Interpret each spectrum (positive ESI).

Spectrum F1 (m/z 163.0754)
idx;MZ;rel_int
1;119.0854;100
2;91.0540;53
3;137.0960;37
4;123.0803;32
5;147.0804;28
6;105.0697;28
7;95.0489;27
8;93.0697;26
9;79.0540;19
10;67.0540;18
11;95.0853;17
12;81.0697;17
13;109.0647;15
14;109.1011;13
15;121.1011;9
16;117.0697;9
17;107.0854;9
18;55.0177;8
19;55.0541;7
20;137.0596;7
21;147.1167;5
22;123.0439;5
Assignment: The ion is C10H11O2+. (p = 1.00). RT 7.4 min.
Annotated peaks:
  137.0596 C8H9O2+
  123.0439 C7H7O2+
  119.0854 C9H11+
  117.0697 C9H9+
  109.0647 C7H9O+
  107.0854 C8H11+
  105.0697 C8H9+
  95.0489 C6H7O+
  93.0697 C7H9+
  91.0540 C7H7+
  81.0697 C6H9+
  79.0540 C6H7+
  67.0540 C5H7+
  55.0541 C4H7+
  55.0177 C3H3O+

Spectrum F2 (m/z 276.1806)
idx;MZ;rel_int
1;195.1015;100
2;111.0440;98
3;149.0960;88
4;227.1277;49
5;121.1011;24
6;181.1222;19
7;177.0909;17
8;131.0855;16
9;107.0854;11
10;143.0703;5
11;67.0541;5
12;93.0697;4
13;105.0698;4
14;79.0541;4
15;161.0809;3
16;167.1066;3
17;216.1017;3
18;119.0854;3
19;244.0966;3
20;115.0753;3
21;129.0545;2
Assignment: The ion is C13H26NO5+. Class: Fatty Acyls. (p = 1.00). RT 7.5 min.
Annotated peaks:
  227.1277 C12H19O4+
  195.1015 C11H15O3+
  181.1222 C11H17O2+
  177.0909 C11H13O2+
  149.0960 C10H13O+
  143.0703 C7H11O3+
  131.0855 C10H11+
  121.1011 C9H13+
  111.0440 C6H7O2+
  107.0854 C8H11+
  93.0697 C7H9+
  67.0541 C5H7+

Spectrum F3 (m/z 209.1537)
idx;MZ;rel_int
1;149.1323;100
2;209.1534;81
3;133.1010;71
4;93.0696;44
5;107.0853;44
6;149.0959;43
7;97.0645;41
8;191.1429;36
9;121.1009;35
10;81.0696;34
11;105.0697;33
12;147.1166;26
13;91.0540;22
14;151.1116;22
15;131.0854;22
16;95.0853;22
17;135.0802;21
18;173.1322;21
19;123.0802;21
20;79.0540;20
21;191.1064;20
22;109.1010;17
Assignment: The ion is C13H21O2+. (p = 1.00). RT 7.5 min.
Annotated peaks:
  209.1534 C13H21O2+ (precursor)
  191.1429 C13H19O+
  173.1322 C13H17+
  151.1116 C10H15O+
  149.1323 C11H17+
  149.0959 C10H13O+
  147.1166 C11H15+
  135.0802 C9H11O+
  133.1010 C10H13+
  131.0854 C10H11+
  123.0802 C8H11O+
  121.1009 C9H13+
  109.1010 C8H13+
  107.0853 C8H11+
  105.0697 C8H9+
  97.0645 C6H9O+
  95.0853 C7H11+
  93.0696 C7H9+
  91.0540 C7H7+
  81.0696 C6H9+
  79.0540 C6H7+

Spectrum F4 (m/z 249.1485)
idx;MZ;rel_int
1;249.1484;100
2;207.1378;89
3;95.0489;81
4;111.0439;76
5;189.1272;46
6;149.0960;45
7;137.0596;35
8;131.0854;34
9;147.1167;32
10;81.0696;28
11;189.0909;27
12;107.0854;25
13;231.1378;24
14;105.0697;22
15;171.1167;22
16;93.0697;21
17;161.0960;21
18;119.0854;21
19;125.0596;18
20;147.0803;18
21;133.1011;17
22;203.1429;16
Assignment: The ion is C15H21O3+. (p = 1.00). RT 7.5 min.
Annotated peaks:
  249.1484 C15H21O3+ (precursor)
  231.1378 C15H19O2+
  207.1378 C13H19O2+
  203.1429 C14H19O+
  189.1272 C13H17O+
  189.0909 C12H13O2+
  171.1167 C13H15+
  161.0960 C11H13O+
  149.0960 C10H13O+
  147.1167 C11H15+
  147.0803 C10H11O+
  137.0596 C8H9O2+
  133.1011 C10H13+
  131.0854 C10H11+
  125.0596 C7H9O2+
  119.0854 C9H11+
  111.0439 C6H7O2+
  107.0854 C8H11+
  105.0697 C8H9+
  95.0489 C6H7O+
  93.0697 C7H9+
  81.0696 C6H9+

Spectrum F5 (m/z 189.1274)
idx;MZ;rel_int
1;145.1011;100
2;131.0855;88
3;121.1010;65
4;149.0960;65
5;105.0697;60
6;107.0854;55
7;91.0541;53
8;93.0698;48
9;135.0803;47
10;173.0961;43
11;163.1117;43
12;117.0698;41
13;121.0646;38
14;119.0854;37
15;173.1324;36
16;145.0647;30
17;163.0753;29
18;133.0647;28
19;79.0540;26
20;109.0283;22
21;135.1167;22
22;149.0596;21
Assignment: The ion is C13H17O+. (p = 0.99) Co-elutes with F4, which gives this ion as a fragment: possibly formed in the source. RT 7.5 min.
Annotated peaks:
  173.0961 C12H13O+
  163.1117 C11H15O+
  149.0960 C10H13O+
  145.1011 C11H13+
  145.0647 C10H9O+
  135.1167 C10H15+
  135.0803 C9H11O+
  133.0647 C9H9O+
  131.0855 C10H11+
  121.1010 C9H13+
  121.0646 C8H9O+
  119.0854 C9H11+
  117.0698 C9H9+
  107.0854 C8H11+
  105.0697 C8H9+
  93.0698 C7H9+
  91.0541 C7H7+
  79.0540 C6H7+

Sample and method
Acquired on: Orbitrap Fusion Lumos
Study design: Interlaboratory comparison of LC-MS analysis of marine dissolved organic matter and algal (Synechococcus) extracts. Samples are algal extract (A), marine DOM matrix (M) and mixtures of the two at different ratios, run in replicates alongside blanks and a QC mix.
Method: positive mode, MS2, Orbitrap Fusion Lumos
Material: algal extract mixed with marine dissolved organic matter
Title: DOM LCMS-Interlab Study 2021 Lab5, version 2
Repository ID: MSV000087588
